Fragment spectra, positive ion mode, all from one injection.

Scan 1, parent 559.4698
67.054 [0.625] = C5H7+
69.070 [0.407] = C5H9+
81.070 [1.000] = C6H9+
83.085 [0.372] = C6H11+
93.070 [0.234] = C7H9+
95.085 [0.947] = C7H11+
97.101 [0.335] = C7H13+
107.085 [0.249] = C8H11+
109.101 [0.646] = C8H13+
121.101 [0.305]
123.117 [0.443] = C9H15+
135.117 [0.256] = C10H15+
279.231 [0.436] = C18H31O2+
559.471 [0.520] = precursor
Annotation?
Ion formula probably C36H63O4+. Eluted at 9.6 min.

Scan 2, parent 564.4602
62.060 [0.193] = C2H8NO+
67.054 [0.656] = C5H7+
81.070 [0.980] = C6H9+
95.085 [0.981] = C7H11+
109.101 [0.442] = C8H13+
121.101 [0.159]
123.116 [0.386] = C9H15+
135.116 [0.217] = C10H15+
137.132 [0.316] = C10H17+
182.153 [1.000] = C11H20NO+
251.200 [0.312] = C16H27O2+
279.231 [0.949] = C18H31O2+
282.278 [0.312] = C18H36NO+
308.294 [0.409] = C20H38NO+
Which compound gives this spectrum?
Ion formula probably C34H62NO5+. Eluted at 9.3 min.

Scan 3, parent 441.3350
69.070 [0.195] = C5H9+
81.070 [0.535] = C6H9+
93.070 [0.076] = C7H9+
95.085 [0.216] = C7H11+
107.085 [0.099] = C8H11+
109.101 [0.131] = C8H13+
121.101 [0.097]
123.116 [0.070] = C9H15+
139.075 [0.066] = C8H11O2+
163.075 [0.121] = C10H11O2+
165.091 [1.000] = C10H13O2+
181.085 [0.110] = C10H13O3+
205.122 [0.157] = C13H17O2+
441.332 [0.067] = precursor
Best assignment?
C29H45O3+; most likely C29H44O3 as [M+H]+. No structure assigned. Class: Prenol lipids. Eluted at 9.3 min.
Candidates for C29H44O3 [M+H]+, with the chance of each: Vatiquinone, CC(C)=CCCC(C)=CCCC(C)=CCCC(C)(O)CCC1=C(C)C(=O)C(C)=C(C)C1=O 0.41; 13'-hydroxy-alpha-tocotrienol, CC(=CCCC(C)=CCCC(C)=CCCC1(C)CCc2c(C)c(O)c(C)c(C)c2O1)CO 0.13; CC(C)=CCCC(C)=CCCC(C)=CCCC1(C)CCc2c(CO)c(O)c(C)c(C)c2O1 0.06; other 0.40

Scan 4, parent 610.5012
67.054 [0.338] = C5H7+
81.070 [0.409] = C6H9+
93.070 [0.199] = C7H9+
95.085 [0.359] = C7H11+
107.085 [0.184] = C8H11+
109.101 [0.498] = C8H13+
121.101 [0.192]
135.116 [0.184] = C10H15+
149.132 [0.171] = C11H17+
155.106 [0.257] = C9H15O2+
173.117 [1.000] = C9H17O3+
195.137 [0.231] = C12H19O2+
277.215 [0.292] = C18H29O2+
295.226 [0.335] = C18H31O3+
Which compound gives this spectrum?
C36H68NO6+; most likely C36H64O6 as [M+NH4]+. No structure assigned. Eluted at 9.4 min.

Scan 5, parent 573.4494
67.054 [0.146] = C5H7+
81.070 [0.150] = C6H9+
95.085 [0.122] = C7H11+
107.085 [0.185] = C8H11+
109.101 [0.149] = C8H13+
119.085 [0.106] = C9H11+
133.101 [0.121] = C10H13+
147.116 [0.123] = C11H15+
149.096 [0.239] = C10H13O+
189.112 [0.118] = C9H17O4+
275.200 [1.000] = C18H27O2+
277.215 [0.111] = C18H29O2+
293.210 [0.295] = C18H29O3+
295.224 [0.203]
Best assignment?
Ion formula probably C36H61O5+. This ion alone may not settle the call. Eluted at 9.6 min.

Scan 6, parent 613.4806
67.054 [0.277] = C5H7+
69.070 [0.151] = C5H9+
81.070 [0.359] = C6H9+
83.085 [0.138] = C6H11+
93.070 [0.182] = C7H9+
95.085 [0.349] = C7H11+
107.085 [0.167] = C8H11+
109.101 [0.262] = C8H13+
119.085 [0.148] = C9H11+
121.101 [0.170]
133.101 [0.146] = C10H13+
135.117 [0.141] = C10H15+
145.101 [0.137] = C11H13+
613.483 [1.000] = precursor
What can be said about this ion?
C39H65O5+; most likely C39H64O5 as [M+H]+. No structure assigned. Class: Glycerolipids. Eluted at 9.6 min.

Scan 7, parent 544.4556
67.054 [0.791] = C5H7+
69.070 [0.612] = C5H9+
79.054 [0.704] = C6H7+
81.070 [1.000] = C6H9+
83.085 [0.569] = C6H11+
91.054 [0.418] = C7H7+
93.070 [0.883] = C7H9+
95.085 [0.986] = C7H11+
109.101 [0.439] = C8H13+
135.117 [0.413] = C10H15+
147.116 [0.589] = C11H15+
171.116 [0.407] = C13H15+
207.137 [0.406] = C13H19O2+
263.236 [0.400] = C18H31O+
What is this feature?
Ion formula probably C31H62NO6+. This ion alone may not settle the call. Eluted at 9.5 min.

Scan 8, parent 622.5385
62.060 [0.346] = C2H8NO+
67.054 [0.078] = C5H7+
69.070 [0.036]
81.070 [0.138] = C6H9+
83.085 [0.033]
93.070 [0.033]
95.085 [0.135] = C7H11+
109.101 [0.070] = C8H13+
123.116 [0.048] = C9H15+
279.231 [0.070] = C18H31O2+
280.235 [0.068]
306.278 [1.000] = C20H36NO+
307.283 [0.094]
324.289 [0.224] = C20H38NO2+
What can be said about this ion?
Ion formula C38H72NO5+; adduct and structure open. Class: Fatty Acyls. Eluted at 9.5 min.

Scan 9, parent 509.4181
55.054 [0.214] = C4H7+
67.054 [0.457] = C5H7+
69.070 [0.468] = C5H9+
81.070 [0.769] = C6H9+
83.085 [0.360] = C6H11+
93.070 [0.232] = C7H9+
95.085 [0.797] = C7H11+
97.101 [0.271] = C7H13+
109.101 [0.441] = C8H13+
229.179 [0.275] = C13H25O3+
245.226 [0.216] = C18H29+
263.236 [0.355] = C18H31O+
337.273 [1.000] = C21H37O3+
509.423 [0.223] = precursor
Best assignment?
Ion formula C31H57O5+; adduct and structure open. Class: Glycerolipids. Eluted at 9.5 min.

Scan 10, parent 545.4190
67.054 [0.541] = C5H7+
69.070 [0.405] = C5H9+
79.054 [0.549] = C6H7+
81.070 [0.593] = C6H9+
83.085 [0.334] = C6H11+
91.054 [0.303] = C7H7+
93.070 [0.644] = C7H9+
95.085 [0.588] = C7H11+
105.070 [0.275] = C8H9+
107.085 [0.246] = C8H11+
147.116 [0.425] = C11H15+
171.116 [0.288] = C13H15+
207.137 [0.329]
545.419 [1.000] = precursor
Best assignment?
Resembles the [M+H]+ spectrum of DG 36:6 (m/z 613.4827); the precursor differs by -C5H8. That gives C34H56O5 ([M+H]+). Treat the relationship as a lead only. Eluted at 9.5 min.

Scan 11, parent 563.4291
67.054 [0.448] = C5H7+
69.070 [0.363] = C5H9+
79.054 [0.509] = C6H7+
81.070 [0.516] = C6H9+
83.085 [0.315] = C6H11+
91.054 [0.274] = C7H7+
93.070 [0.658] = C7H9+
95.085 [0.492] = C7H11+
147.116 [0.508] = C11H15+
171.116 [0.403] = C13H15+
207.137 [0.368] = C13H19O2+
281.174 [0.760] = C16H25O4+
339.288 [0.580] = C21H39O3+
545.419 [1.000] = C34H57O5+ (loss of H2O)
What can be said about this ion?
Ion formula probably C34H59O6+. Eluted at 9.6 min.

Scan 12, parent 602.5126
62.060 [0.335] = C2H8NO+
67.054 [0.034]
69.070 [0.025]
81.070 [0.051] = C6H9+
83.085 [0.020]
95.085 [0.051] = C7H11+
109.101 [0.026]
306.278 [1.000] = C20H36NO+
307.284 [0.093]
322.274 [0.026]
324.289 [0.212] = C20H38NO2+
325.292 [0.021]
Which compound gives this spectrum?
Ion formula probably C38H68NO4+. Eluted at 9.6 min.

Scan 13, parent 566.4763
67.054 [0.542] = C5H7+
71.085 [0.331] = C5H11+
81.070 [0.838] = C6H9+
95.085 [0.820] = C7H11+
99.080 [0.523] = C6H11O+
109.101 [0.562] = C8H13+
123.117 [0.448] = C9H15+
135.117 [0.427] = C10H15+
137.132 [0.274] = C10H17+
235.205 [0.322] = C16H27O+
251.200 [0.685] = C16H27O2+
269.210 [0.298] = C16H29O3+
271.226 [0.330] = C16H31O3+
279.231 [1.000] = C18H31O2+
Best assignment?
Ion formula probably C34H64NO5+. Eluted at 9.5 min.

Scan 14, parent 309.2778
67.054 [0.431]
69.070 [0.852]
81.070 [0.841] = C6H9+
83.085 [0.886] = C6H11+
95.085 [0.861] = C7H11+
97.101 [0.763] = C7H13+
109.101 [0.656] = C8H13+
121.101 [0.397]
123.116 [0.392] = C9H15+
133.101 [0.435] = C10H13+
147.116 [0.371] = C11H15+
149.132 [0.357] = C11H17+
245.226 [1.000] = C18H29+ (loss of C2H8O2)
263.236 [0.863] = C18H31O+ (loss of C2H6O)
Annotation?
C20H36O2, seen as [M+H]+: FA 18:2 ethyl ester. Double-bond position and branching are not determined. Compound class: fatty acid ester. Eluted at 9.4 min.

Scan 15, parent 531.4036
67.054 [0.661] = C5H7+
69.070 [0.230] = C5H9+
79.054 [0.238] = C6H7+
81.070 [0.934] = C6H9+
83.085 [0.219] = C6H11+
93.070 [0.497] = C7H9+
95.085 [0.579] = C7H11+
107.085 [0.303] = C8H11+
109.101 [0.233] = C8H13+
121.101 [0.225]
133.101 [0.180] = C10H13+
135.116 [0.182] = C10H15+
149.132 [0.284] = C11H17+
531.403 [1.000] = precursor
What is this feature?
Ion formula C33H55O5+; adduct and structure open. Eluted at 9.6 min.

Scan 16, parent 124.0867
56.050 [0.008] = C3H6N+ (loss of C3H4N2)
67.054 [0.008] = C5H7+ (loss of CH3N3)
79.054 [0.007]
80.049 [0.015] = C5H6N+ (loss of CH4N2)
81.045 [0.032] = C4H5N2+ (loss of C2H5N)
81.070 [0.027]
82.052 [0.013]
82.065 [0.008] = C5H8N+ (loss of CH2N2)
83.060 [0.081] = C4H7N2+ (loss of C2H3N)
95.085 [0.007]
96.044 [0.026]
97.076 [0.015] = C5H9N2+ (loss of HCN)
107.060 [0.026] = C6H7N2+ (loss of NH3)
124.087 [1.000] = precursor
What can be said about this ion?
Ion formula C6H10N3+; adduct and structure open. Class: Diazines. Eluted at 9.6 min.

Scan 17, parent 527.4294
57.070 [0.813] = C4H9+
67.054 [0.576] = C5H7+
69.070 [0.481] = C5H9+
71.085 [0.395] = C5H11+
81.070 [1.000] = C6H9+
83.085 [0.362] = C6H11+
95.085 [0.988] = C7H11+
109.101 [0.565] = C8H13+
135.117 [0.471] = C10H15+
153.127 [0.320] = C10H17O+
245.226 [0.731] = C18H29+
263.236 [0.796] = C18H31O+
337.273 [0.451] = C21H37O3+
356.286 [0.393]
Best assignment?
Ion formula C31H59O6+; adduct and structure open. This ion alone may not settle the call. Eluted at 9.6 min.

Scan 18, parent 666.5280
67.054 [0.907] = C5H7+
69.070 [0.415] = C5H9+
81.070 [1.000] = C6H9+
93.070 [0.521] = C7H9+
95.085 [0.895] = C7H11+
107.085 [0.432] = C8H11+
109.101 [0.813] = C8H13+
121.101 [0.457]
227.127 [0.412] = C12H19O4+
275.200 [0.448] = C18H27O2+
337.273 [0.796] = C21H37O3+
339.288 [0.697] = C21H39O3+
491.372 [0.458] = C30H51O5+
631.490 [0.463] = C39H67O6+ (loss of H2O + NH3)
What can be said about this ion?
Ion formula probably C39H72NO7+. This ion alone may not settle the call. Eluted at 9.4 min.

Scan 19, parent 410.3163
69.070 [0.231] = C5H9+
81.070 [0.385] = C6H9+
95.085 [0.234] = C7H11+
107.085 [0.144] = C8H11+
109.101 [0.200] = C8H13+
121.101 [0.157]
123.116 [0.125] = C9H15+
135.116 [0.156] = C10H15+
150.067 [0.279] = C9H10O2+•
151.075 [1.000] = C9H11O2+
189.090 [0.344] = C12H13O2+
191.106 [0.447] = C12H15O2+
206.129 [0.130] = C13H18O2+•
410.316 [0.417] = precursor
Which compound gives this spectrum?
Formula only (level 4): ion C28H42O2+; adduct uncertain. Eluted at 9.4 min.

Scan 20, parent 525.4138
57.070 [1.000] = C4H9+
67.054 [0.243] = C5H7+
69.070 [0.439] = C5H9+
71.085 [0.457] = C5H11+
81.070 [0.414] = C6H9+
85.101 [0.279] = C6H13+
95.085 [0.448] = C7H11+
127.111 [0.487] = C8H15O+
135.117 [0.537] = C10H15+
153.127 [0.553] = C10H17O+
155.143 [0.411] = C10H19O+
353.268 [0.481] = C21H37O4+
355.283 [0.753] = C21H39O4+
381.299 [0.580] = C23H41O4+
What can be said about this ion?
Ion formula probably C31H57O6+. Eluted at 9.6 min.

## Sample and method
Sample origin: Alternaria
Mass spectrometer: Q Exactive
Preparation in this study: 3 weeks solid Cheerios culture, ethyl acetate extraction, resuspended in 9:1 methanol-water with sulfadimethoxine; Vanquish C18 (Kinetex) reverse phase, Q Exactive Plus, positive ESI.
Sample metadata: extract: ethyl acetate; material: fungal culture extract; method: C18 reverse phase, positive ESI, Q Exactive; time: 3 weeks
Dataset: Chemical and Genetic Fungal Diversity
